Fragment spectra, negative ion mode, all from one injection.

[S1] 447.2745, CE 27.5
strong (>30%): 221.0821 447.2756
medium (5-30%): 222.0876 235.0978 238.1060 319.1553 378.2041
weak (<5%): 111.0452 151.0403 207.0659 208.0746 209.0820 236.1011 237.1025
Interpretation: Ion C26H39O6-, likely [M-H]- of C26H40O6; structure open.
Possible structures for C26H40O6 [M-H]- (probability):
CC(C)=CCC1(C)C(=O)C(C(=O)C(C)C)=C(O)C(CC2C(C(C)(C)O)CCC2(C)O)=C1O (in silico): 0.16
not listed: 0.84
Peaks:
m/z 111.0452 C6H7O2-
m/z 151.0403 C8H7O3-
m/z 207.0659 C11H11O4-
m/z 209.0820 C11H13O4-
m/z 221.0821 C12H13O4-
m/z 235.0978 C13H15O4-
m/z 319.1553 C18H23O5-
m/z 447.2756 precursor

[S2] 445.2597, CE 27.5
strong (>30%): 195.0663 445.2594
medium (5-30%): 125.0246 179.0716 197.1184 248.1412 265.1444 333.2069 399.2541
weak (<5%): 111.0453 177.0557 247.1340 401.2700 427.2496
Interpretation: Ion formula C26H37O6-; adduct and structure open.
Peaks:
m/z 111.0453 C6H7O2-
m/z 125.0246 C6H5O3-
m/z 177.0557 C10H9O3-
m/z 179.0716 C10H11O3-
m/z 195.0663 C10H11O4-
m/z 197.1184 C11H17O3-
m/z 247.1340 C15H19O3-
m/z 248.1412 C15H20O3-•
m/z 265.1444 C15H21O4-
m/z 333.2069 C20H29O4-
m/z 399.2541 C25H35O4- (CH2O2 lost)
m/z 401.2700 C25H37O4- (CO2 lost)
m/z 427.2496 C26H35O5- (H2O lost)
m/z 445.2594 precursor

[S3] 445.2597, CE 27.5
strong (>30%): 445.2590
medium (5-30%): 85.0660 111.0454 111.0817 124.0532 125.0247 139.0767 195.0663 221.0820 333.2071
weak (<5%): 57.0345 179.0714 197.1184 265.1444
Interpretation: Ion formula C26H37O6-; adduct and structure open.
Peaks:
m/z 57.0345 C3H5O-
m/z 85.0660 C5H9O-
m/z 111.0454 C6H7O2-
m/z 111.0817 C7H11O-
m/z 124.0532 C7H8O2-•
m/z 125.0247 C6H5O3-
m/z 139.0767 C8H11O2-
m/z 179.0714 C10H11O3-
m/z 195.0663 C10H11O4-
m/z 197.1184 C11H17O3-
m/z 221.0820 C12H13O4-
m/z 265.1444 C15H21O4-
m/z 333.2071 C20H29O4-
m/z 445.2590 precursor

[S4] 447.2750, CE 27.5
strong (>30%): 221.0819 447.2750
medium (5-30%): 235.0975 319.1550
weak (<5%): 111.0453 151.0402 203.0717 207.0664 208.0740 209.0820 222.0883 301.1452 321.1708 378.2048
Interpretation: Ion C26H39O6-, likely [M-H]- of C26H40O6; structure open. Likely class: Prenol lipids.
Possible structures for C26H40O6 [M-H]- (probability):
CC(C)=CCC1(C)C(=O)C(C(=O)C(C)C)=C(O)C(CC2C(C(C)(C)O)CCC2(C)O)=C1O (in silico): 0.16
not listed: 0.84
Peaks:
m/z 111.0453 C6H7O2-
m/z 151.0402 C8H7O3-
m/z 207.0664 C11H11O4-
m/z 209.0820 C11H13O4-
m/z 221.0819 C12H13O4-
m/z 235.0975 C13H15O4-
m/z 319.1550 C18H23O5-
m/z 321.1708 C18H25O5-
m/z 378.2048 C21H30O6-•
m/z 447.2750 precursor

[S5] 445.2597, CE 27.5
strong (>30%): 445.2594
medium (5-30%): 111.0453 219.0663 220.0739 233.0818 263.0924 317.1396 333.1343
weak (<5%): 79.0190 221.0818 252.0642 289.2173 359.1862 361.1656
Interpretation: Ion formula C26H37O6-; adduct and structure open.
Peaks:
m/z 79.0190 C5H3O-
m/z 111.0453 C6H7O2-
m/z 219.0663 C12H11O4-
m/z 220.0739 C12H12O4-•
m/z 221.0818 C12H13O4-
m/z 233.0818 C13H13O4-
m/z 252.0642 C12H12O6-•
m/z 263.0924 C14H15O5-
m/z 289.2173 C19H29O2-
m/z 317.1396 C18H21O5-
m/z 333.1343 C18H21O6-
m/z 359.1862 C21H27O5- (C5H10O lost)
m/z 361.1656 C20H25O6- (C6H12 lost)
m/z 445.2594 precursor

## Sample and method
Species named by the depositors: Hypericum longistylum
Acquired on: Q Exactive
Project: Reference metabolome of Hypericum longistylum, several tissues, redundant spectra removed
